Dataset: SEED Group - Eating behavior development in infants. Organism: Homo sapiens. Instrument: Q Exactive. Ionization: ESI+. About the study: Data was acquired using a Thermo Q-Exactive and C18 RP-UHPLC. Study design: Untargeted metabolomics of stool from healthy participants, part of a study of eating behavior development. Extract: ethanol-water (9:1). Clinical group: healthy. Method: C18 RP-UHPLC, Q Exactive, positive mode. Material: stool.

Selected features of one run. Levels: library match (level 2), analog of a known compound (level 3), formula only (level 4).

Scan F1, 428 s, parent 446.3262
[57.0703, 3] = C4H9+; [71.0857, 3] = C5H11+; [81.0700, 3] = C6H9+; [83.0856, 2] = C6H11+; [97.1011, 2] = C7H13+; [120.0807, 100] = C8H10N+;
[121.0841, 4]; [141.1272, 2] = C9H17O+; [166.0862, 51] = C9H12NO2+; [167.0898, 2]; [400.3209, 11] = C26H42NO2+ (CH2O2 lost)
Interpretation: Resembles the [M+H-H2O]+ spectrum of 3-hydroxyhexadecanoyl phenylalanine (CCCCCCCCCCCCCC(O)CC(=O)NC(Cc1ccccc1)C(=O)O, m/z 402.3003); the precursor differs by +C2H4O. That gives C27H44NO4+.

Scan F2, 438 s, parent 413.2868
[57.0703, 3] = C4H9+; [67.0546, 12] = C5H7+; [69.0703, 5] = C5H9+; [79.0544, 4] = C6H7+; [81.0701, 17] = C6H9+; [83.0857, 4] = C6H11+;
[93.0699, 9] = C7H9+; [95.0856, 19] = C7H11+; [97.1013, 4] = C7H13+; [107.0855, 8] = C8H11+; [109.1012, 12] = C8H13+; [121.1012, 11] = C9H13+;
[123.1170, 6] = C9H15+; [135.1169, 13] = C10H15+; [137.1328, 3] = C10H17+; [149.1326, 11] = C11H17+; [151.1481, 2] = C11H19+; [163.1483, 7] = C12H19+;
[177.1640, 4] = C13H21+; [233.2265, 9] = C17H29+ (C6H12O6 lost); [277.2152, 2] = C18H29O2+ (C5H12O4 lost); [413.2881, 100] = C23H41O6+ (precursor)
Interpretation: Best ion formula, uncertain: C23H41O6+.
Ranked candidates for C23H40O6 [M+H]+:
2,4-diacetyloxyheptadec-16-enyl acetate, C=CCCCCCCCCCCCC(CC(COC(C)=O)OC(C)=O)OC(C)=O 0.22
none of these 0.78

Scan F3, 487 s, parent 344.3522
[57.0704, 7] = C4H9+; [71.0858, 6] = C5H11+; [74.0603, 100] = C3H8NO+; [85.1012, 4] = C6H13+; [89.0598, 17]; [133.0859, 11];
[177.1123, 2]; [283.2627, 19]; [327.2014, 5]; [344.3535, 37] = C21H46NO2+ (precursor)
Interpretation: Likely formula C21H45NO2 ([M+H]+, ion C21H46NO2+).
Ranked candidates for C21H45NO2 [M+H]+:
1-amino-3-octadecoxypropan-2-ol, CCCCCCCCCCCCCCCCCCOCC(O)CN 0.10
2-amino-3-octadecoxypropan-1-ol, CCCCCCCCCCCCCCCCCCOCC(N)CO 0.04
none of these 0.86

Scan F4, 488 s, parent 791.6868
[69.0702, 4]; [81.0701, 2]; [86.0965, 100] = C5H12N+; [87.0440, 2]; [89.0597, 6]; [95.0855, 3];
[132.1019, 89] = C6H14NO2+; [133.0858, 3]; [350.3419, 8] = C23H44NO+; [378.3370, 2]; [396.3471, 16] = C24H46NO3+
Interpretation: Composition C48H91N2O6+; not identified further. Class: Carboxylic acids and derivatives.

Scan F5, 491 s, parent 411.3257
[57.0703, 7] = C4H9+; [69.0702, 36] = C5H9+; [81.0700, 7] = C6H9+; [83.0857, 10] = C6H11+; [95.0854, 6] = C7H11+; [109.1012, 5] = C8H13+;
[123.1166, 3]; [135.1171, 3]; [145.1010, 4]; [149.1321, 3]; [173.0961, 63] = C12H13O+; [175.1117, 24] = C12H15O+;
[187.1122, 3]; [191.1066, 100] = C12H15O2+; [192.1102, 6]; [213.1273, 7] = C15H17O+ (C13H26O lost); [215.1430, 10] = C15H19O+ (C13H24O lost); [231.1376, 3];
[323.2372, 3]; [393.3150, 26] = C28H41O+ (H2O lost); [394.3193, 4]; [411.3250, 33] = C28H43O2+ (precursor)
Interpretation: Composition C28H43O2+; not identified further. Class: Steroids and steroid derivatives.

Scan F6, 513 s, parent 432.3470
[57.0704, 3]; [71.0859, 2] = C5H11+; [81.0700, 2] = C6H9+; [89.0597, 13]; [95.0854, 3] = C7H11+; [109.1010, 2] = C8H13+;
[120.0808, 100] = C8H10N+; [121.0842, 3]; [131.0492, 2] = C9H7O+; [133.0857, 8]; [149.0598, 3] = C9H9O2+; [166.0863, 78] = C9H12NO2+;
[167.0892, 4]; [177.1121, 2]; [311.2939, 14]; [312.2976, 6]; [415.2544, 2]
Interpretation: C27H45NO3, [M+H]+, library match (level 2). SMILES CCCCCCCCCCCCCCCCCC(=O)NC(Cc1ccccc1)C(=O)O The spectrum does not place double bonds or branches.

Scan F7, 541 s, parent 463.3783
[57.0703, 34] = C4H9+; [69.0700, 11] = C5H9+; [71.0858, 39] = C5H11+; [83.0856, 9] = C6H11+; [85.1012, 20] = C6H13+; [89.0597, 100];
[90.9766, 8]; [95.0854, 8] = C7H11+; [97.1011, 8] = C7H13+; [107.0700, 8] = C4H11O3+; [127.0753, 23] = C7H11O2+; [133.0859, 42];
[139.0754, 32] = C8H11O2+; [177.0908, 6] = C11H13O2+; [177.1124, 7]; [195.1226, 31]; [311.2933, 36] = C20H39O2+ (C9H12O2 lost); [312.2961, 14];
[347.3306, 8] = C24H43O+ (C5H8O3 lost); [445.3679, 16] = C29H49O3+ (H2O lost); [447.4026, 26]; [463.3783, 13] = C29H51O4+ (precursor)
Interpretation: Likely formula C29H50O4 ([M+H]+, ion C29H51O4+).
